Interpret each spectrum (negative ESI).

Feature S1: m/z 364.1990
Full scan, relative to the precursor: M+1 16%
114.0560=100 C5H8NO2-, 205.1458=55 C11H17N4-, 249.1356=39 C12H17N4O2-, 169.0982=23 C8H13N2O2-, 320.2092=14 C16H26N5O2- (CO2 lost),
67.0301=13 C3H3N2-, 364.1992=10 C17H26N5O4- precursor, 240.1714=6 C12H22N3O2-, 178.1351=5 C10H16N3-, 233.1041=3,
207.1249=2, 190.0988=2
-> Composition C17H26N5O4-; not identified further. Confidence 1.00. Retention time: 116 s. Collision energy 30.

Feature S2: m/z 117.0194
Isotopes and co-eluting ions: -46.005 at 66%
73.0295=100 C3H5O2- (CO2 lost), 117.0194=68 C4H5O4- precursor, 59.0138=16 C2H3O2- (C2H2O2 lost), 99.0088=11 C4H3O3- (H2O lost), 71.0139=6 C3H3O2- (CH2O2 lost),
71.0503=6, 74.0248=2
-> Composition C4H5O4-; not identified further. Confidence 1.00. Retention time: 116 s. Collision energy 30.

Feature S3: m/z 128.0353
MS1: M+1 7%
128.0353=100 C5H6NO3- precursor, 85.0295=10 C4H5O2- (HNCO lost), 101.0246=2 C4H5O3- (HCN lost), 41.9985=2 CNO- (C4H6O2 lost), 44.9982=2 CHO2- (C4H5NO lost),
86.0252=2 C3H4NO2- (C2H2O lost), 57.0345=1 C3H5O- (C2HNO2 lost), 73.0298=1 C3H5O2- (C2HNO lost)
-> Composition C5H6NO3-; not identified further. Confidence 1.00. Retention time: 117 s. Collision energy 30.

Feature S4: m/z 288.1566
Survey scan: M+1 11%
244.1303=100 C10H18N3O4- (C2H4O lost), 200.1405=59 C9H18N3O2- (C3H4O3 lost), 74.0247=34 C2H4NO2-, 169.0983=17 C8H13N2O2-, 288.1571=10 C12H22N3O5- precursor,
129.1034=9 C6H13N2O-, 143.1186=9 C7H15N2O-, 226.1563=7 C11H20N3O2- (CH2O3 lost), 87.0566=6 C3H7N2O-, 187.1097=6 C8H15N2O3-
-> Composition C12H22N3O5-; not identified further. Confidence 1.00. Retention time: 117 s. Collision energy 30.

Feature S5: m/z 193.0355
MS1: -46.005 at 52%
44.9982=100 CHO2-, 102.9491=18, 102.9338=18, 164.8963=14, 158.8467=13,
129.0192=12 C5H5O4- (CH2O2 + H2O lost), 147.0291=12 C5H7O5- (CH2O2 lost), 85.0300=9 C4H5O2-, 99.0083=9 C4H3O3- (C2H6O4 lost)
-> Composition C6H9O7-; not identified further. Confidence 1.00. Retention time: 118 s. Collision energy 30.

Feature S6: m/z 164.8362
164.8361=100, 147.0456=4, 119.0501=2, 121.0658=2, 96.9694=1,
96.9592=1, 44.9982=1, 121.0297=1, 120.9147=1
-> Not annotated. Retention time: 118 s. Collision energy 30.

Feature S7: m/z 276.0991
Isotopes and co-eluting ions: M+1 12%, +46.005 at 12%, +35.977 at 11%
170.0572=100 C6H8N3O3-, 276.0984=22 C13H14N3O4- precursor, 153.0302=16 C6H5N2O3-, 186.0227=8, 127.0515=7 C5H7N2O2-,
152.0469=6 C6H6N3O2-, 162.0565=6 C9H8NO2-, 111.0203=5 C4H3N2O2-, 230.0116=5, 96.0094=4 C4H2NO2-,
98.0251=4 C4H4NO2-, 113.0362=2
-> Composition C13H14N3O4-; not identified further. Class: Carboxylic acids and derivatives. Confidence 0.98. Retention time: 118 s. Collision energy 30.

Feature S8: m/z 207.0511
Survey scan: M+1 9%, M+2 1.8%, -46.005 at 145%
161.0456=100 C6H9O5- (CH2O2 lost), 73.0295=76 C3H5O2-, 59.0138=29 C2H3O2-, 101.9409=22, 162.9827=20,
127.8702=18, 133.0507=17 C5H9O4- (C2H2O3 lost), 145.9304=13, 125.8735=13, 117.9360=12,
163.8467=8, 89.0244=6 C3H5O3-, 162.9258=6, 118.9930=5, 162.8390=4,
131.0357=3, 127.0042=3, 99.0456=3, 83.0141=2, 108.0455=2
-> Composition C7H11O7-; not identified further. Confidence 1.00. Retention time: 118 s. Collision energy 30.

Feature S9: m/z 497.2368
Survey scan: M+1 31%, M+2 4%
453.2100=100 C19H29N6O7- (C2H4O lost), 171.0774=21 C7H11N2O3-, 497.2376=17 C21H33N6O8- precursor, 241.1308=13 C10H17N4O3-, 224.1049=9 C10H14N3O3-,
170.0934=7 C7H12N3O2-, 299.1357=6 C12H19N4O5-, 184.1099=6 C8H14N3O2-, 396.1891=5 C17H26N5O6-, 467.1908=5 C19H27N6O8- (C2H6 lost),
454.2128=5, 378.1791=4 C17H24N5O5-, 352.1985=4, 74.0246=4, 409.2179=3,
228.0979=3, 242.1136=3, 283.8198=3, 467.2661=2, 225.1398=2,
141.9540=2, 153.0683=2
-> Likely formula C21H34N6O8 ([M-H]-, ion C21H33N6O8-). Class: Polypeptides. Confidence 0.99. Retention time: 118 s. Collision energy 30.

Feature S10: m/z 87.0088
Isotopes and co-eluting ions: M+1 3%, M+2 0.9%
87.0087=100 C3H3O3- precursor, 43.0189=3 C2H3O- (CO2 lost), 41.0032=2 C2HO- (CH2O2 lost), 59.0139=1 C2H3O2- (CO lost)
-> Composition C3H3O3-; not identified further. Confidence 1.00. Retention time: 118 s. Collision energy 30.

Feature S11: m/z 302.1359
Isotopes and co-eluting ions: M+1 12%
186.1250=100 C8H16N3O2-, 115.0039=43 C4H3O4-, 187.1090=41 C8H15N2O3-, 302.1352=25 C12H20N3O6- precursor, 88.0404=21 C3H6NO2-,
258.1458=17 C11H20N3O4- (CO2 lost), 71.0139=15 C3H3O2-, 132.0303=14 C4H6NO4-, 169.0981=9 C8H13N2O2-, 284.1290=5,
136.8422=4
-> Composition C12H20N3O6-; not identified further. Confidence 1.00. Retention time: 119 s. Collision energy 30.

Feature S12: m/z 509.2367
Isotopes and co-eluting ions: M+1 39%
509.2359=100 C22H33N6O8- precursor, 185.0929=47 C8H13N2O3-, 153.0669=21 C7H9N2O2-, 110.0249=17 C5H4NO2-, 88.0405=16 C3H6NO2-,
355.1637=14 C17H25NO7-•, 420.1900=11, 341.1478=6 C16H23NO7-•, 153.0307=6 C6H5N2O3-, 132.8811=5,
477.9347=4, 385.8887=4, 114.0564=4 C5H8NO2-, 343.0417=4, 58.0218=4,
140.9728=4
-> Composition C22H33N6O8-; not identified further. Confidence 0.99. Retention time: 119 s. Collision energy 30.

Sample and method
Species: Lacticaseibacillus casei
Mass spectrometer: Thermo Orbitrap Exploris 120
Genotype: wild type
Time: 2 hours
Material: bacterial cells
Treatment: hydrogen peroxide oxidative stress
Dose: 1.5 mM
Medium: MRS
Method: negative ion mode, reversed phase
Project: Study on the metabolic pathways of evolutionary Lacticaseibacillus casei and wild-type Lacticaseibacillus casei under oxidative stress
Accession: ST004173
